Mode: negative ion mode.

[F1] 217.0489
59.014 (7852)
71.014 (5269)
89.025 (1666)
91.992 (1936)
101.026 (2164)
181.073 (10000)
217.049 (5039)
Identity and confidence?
C6H14O6, [M+Cl]-: Mannitol or an isomer (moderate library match). C(O)(CO)C(O)C(O)C(O)CO. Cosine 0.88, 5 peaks. It comes off at 531 s. Collision energy 53.
Assigned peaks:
217.049 C6H14ClO6- (precursor)
181.073 C6H13O6- loss of HCl
89.025 C3H5O3-
71.014 C3H3O2-
59.014 C2H3O2-

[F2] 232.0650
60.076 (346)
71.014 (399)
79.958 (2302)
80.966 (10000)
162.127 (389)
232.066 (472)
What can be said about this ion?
Level 4: C9H15NO4S | [M-H]-. It comes off at 144 s. Collision energy 53.
Assigned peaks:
232.066 C9H14NO4S- (precursor)
80.966 HO3S-

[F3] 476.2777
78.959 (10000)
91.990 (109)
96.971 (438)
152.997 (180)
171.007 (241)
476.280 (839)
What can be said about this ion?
C23H43NO7P-; most likely C23H44NO7P as [M-H]-. No structure assigned. It comes off at 427 s. Collision energy 53.
Ranked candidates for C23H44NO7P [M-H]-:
0.46 GP-NAE 18:2, CCCCCC=CCC=CCCCCCCCC(=O)NCCOP(=O)(O)OCC(O)CO
0.11 CCCCCC=CCC=CCCCCCCCC(=O)C(CN)OP(=O)(O)OCC(O)CO
0.43 not listed
Assigned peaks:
476.280 C23H43NO7P- (precursor)
96.971 H2O4P-
78.959 O3P-

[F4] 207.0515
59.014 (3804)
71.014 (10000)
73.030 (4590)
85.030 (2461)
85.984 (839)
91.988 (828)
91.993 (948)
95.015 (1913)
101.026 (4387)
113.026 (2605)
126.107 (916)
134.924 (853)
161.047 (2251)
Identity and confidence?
The ion is C7H11O7-. It comes off at 636 s. Collision energy 53.
Assigned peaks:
95.015 C5H3O2-
85.030 C4H5O2-
73.030 C3H5O2-
71.014 C3H3O2-
59.014 C2H3O2-

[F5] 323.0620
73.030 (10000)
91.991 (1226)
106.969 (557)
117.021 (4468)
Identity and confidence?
The ion is C11H15O11-. This ion alone may not settle the call. It comes off at 121 s. Collision energy 53.
Assigned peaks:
73.030 C3H5O2-

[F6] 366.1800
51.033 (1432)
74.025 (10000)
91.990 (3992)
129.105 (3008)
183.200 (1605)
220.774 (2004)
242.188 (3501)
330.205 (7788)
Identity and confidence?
C15H29ClN3O5-; most likely C15H29N3O5 as [M+Cl]-. No structure assigned. It comes off at 525 s. Collision energy 53.
Ranked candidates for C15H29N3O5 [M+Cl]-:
0.11 Val-Leu-Thr, CC(C)CC(NC(=O)C(N)C(C)C)C(=O)NC(C(=O)O)C(C)O
0.09 Val-Ile-Thr, CCC(C)C(NC(=O)C(N)C(C)C)C(=O)NC(C(=O)O)C(C)O
0.80 not listed
Assigned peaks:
242.188 C12H24N3O2-
91.990 C2H3ClNO-
74.025 C2H4NO2-

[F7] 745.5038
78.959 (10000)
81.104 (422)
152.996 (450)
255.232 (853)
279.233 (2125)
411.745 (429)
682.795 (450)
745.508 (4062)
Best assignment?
Fragments are those of a phosphatidylglycerol (or its isomer BMP). Mass fits PG 16:0_18:2, C40H75O10P, as [M-H]-. It comes off at 283 s. Collision energy 53.
Assigned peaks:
745.508 C40H74O10P- (precursor)
279.233 C18H31O2-
255.232 C16H31O2-
152.996 C3H6O5P-
78.959 O3P-

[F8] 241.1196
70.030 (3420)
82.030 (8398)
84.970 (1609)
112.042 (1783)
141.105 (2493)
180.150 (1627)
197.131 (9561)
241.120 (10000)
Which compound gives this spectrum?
C11H17N2O4-; most likely C11H18N2O4 as [M-H]-. No structure assigned. It comes off at 107 s. Collision energy 53.
Ranked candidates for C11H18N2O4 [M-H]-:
0.41 Pyroglutamylleucine, CC(C)CC(NC(=O)C1CCC(=O)N1)C(=O)O
0.28 PyroglutamylIsoleucine, CCC(C)C(NC(=O)C1CCC(=O)N1)C(=O)O
0.05 2-[(5-oxopyrrolidine-2-carbonyl)amino]hexanoic acid, CCCCC(NC(=O)C1CCC(=O)N1)C(=O)O
0.26 not listed
Assigned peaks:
241.120 C11H17N2O4- (precursor)
197.131 C10H17N2O2- loss of CO2
82.030 C4H4NO-
70.030 C3H4NO-

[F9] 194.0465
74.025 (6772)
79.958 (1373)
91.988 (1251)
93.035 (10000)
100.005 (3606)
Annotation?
The ion is C9H8NO4-. It comes off at 202 s. Collision energy 53.
Assigned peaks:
100.005 C3H2NO3- loss of C6H6O
93.035 C6H5O-
74.025 C2H4NO2-

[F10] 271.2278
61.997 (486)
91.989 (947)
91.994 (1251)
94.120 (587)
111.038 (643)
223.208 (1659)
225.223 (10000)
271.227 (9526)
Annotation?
The ion is C16H31O3-. Class: Fatty Acyls. It comes off at 58 s. Collision energy 53.
Assigned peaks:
271.227 C16H31O3- (precursor)
225.223 C15H29O- loss of CH2O2

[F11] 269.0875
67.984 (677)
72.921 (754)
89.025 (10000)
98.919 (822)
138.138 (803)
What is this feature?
The ion is C9H17O9-. It comes off at 596 s. Collision energy 53.
Assigned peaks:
89.025 C3H5O3-

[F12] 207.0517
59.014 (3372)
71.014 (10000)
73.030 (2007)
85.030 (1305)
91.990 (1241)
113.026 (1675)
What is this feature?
The ion is C7H11O7-. It comes off at 611 s. Collision energy 53.
Assigned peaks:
85.030 C4H5O2-
73.030 C3H5O2-
71.014 C3H3O2-
59.014 C2H3O2-

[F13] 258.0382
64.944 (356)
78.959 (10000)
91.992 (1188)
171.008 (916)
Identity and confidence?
The ion is C6H13NO8P-. It comes off at 800 s. Collision energy 53.
Ranked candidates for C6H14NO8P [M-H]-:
0.14 Glucosamine-1P, NC1C(OP(=O)(O)O)OC(CO)C(O)C1O
0.12 glycero-3-phosphoserine, NC(COP(=O)(O)OCC(O)CO)C(=O)O
0.74 not listed
Assigned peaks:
78.959 O3P-

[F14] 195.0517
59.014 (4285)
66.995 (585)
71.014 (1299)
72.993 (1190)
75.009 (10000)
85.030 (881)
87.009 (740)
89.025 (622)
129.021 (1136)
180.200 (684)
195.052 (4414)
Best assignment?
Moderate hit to Gluconic acid, O=C(O)C(O)C(O)C(O)C(O)CO; C6H12O7 as [M-H]-. The formula is firmer than the structure. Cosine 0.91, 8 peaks. It comes off at 819 s. Collision energy 53.
Assigned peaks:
195.052 C6H11O7- (precursor)
89.025 C3H5O3-
87.009 C3H3O3-
85.030 C4H5O2-
75.009 C2H3O3-
72.993 C2HO3-
71.014 C3H3O2-
59.014 C2H3O2-

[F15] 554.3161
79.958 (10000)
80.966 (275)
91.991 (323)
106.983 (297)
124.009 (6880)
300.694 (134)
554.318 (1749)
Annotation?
C29H48NO7S-; most likely C29H49NO7S as [M-H]-. No structure assigned. It comes off at 157 s. Collision energy 53.

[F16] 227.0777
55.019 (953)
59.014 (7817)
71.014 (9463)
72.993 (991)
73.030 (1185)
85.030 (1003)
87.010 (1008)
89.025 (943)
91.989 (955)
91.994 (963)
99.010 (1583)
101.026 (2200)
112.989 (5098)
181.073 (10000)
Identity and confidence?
The ion is C7H15O8-. It comes off at 534 s. Collision energy 53.
Assigned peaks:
181.073 C6H13O6- loss of CH2O2
89.025 C3H5O3-
87.010 C3H3O3-
85.030 C4H5O2-
73.030 C3H5O2-
72.993 C2HO3-
71.014 C3H3O2-
59.014 C2H3O2-
55.019 C3H3O-

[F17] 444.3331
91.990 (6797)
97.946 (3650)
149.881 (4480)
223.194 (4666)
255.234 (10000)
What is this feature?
The ion is C24H46NO6-. It comes off at 316 s. Collision energy 53.
Assigned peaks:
255.234 C16H31O2-

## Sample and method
Organism or sample type: Mus musculus
Acquired on: Thermo Q Exactive Orbitrap
Preparation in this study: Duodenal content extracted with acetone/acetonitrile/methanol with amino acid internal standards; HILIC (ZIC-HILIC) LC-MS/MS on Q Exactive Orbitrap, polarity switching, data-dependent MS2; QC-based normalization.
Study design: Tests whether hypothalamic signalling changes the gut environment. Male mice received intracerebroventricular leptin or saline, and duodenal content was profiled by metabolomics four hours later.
Treatment: vehicle (saline)
Time: 4 h after injection
Material: duodenum intestinal content
Sample: sample source: Intestinal content
Dataset: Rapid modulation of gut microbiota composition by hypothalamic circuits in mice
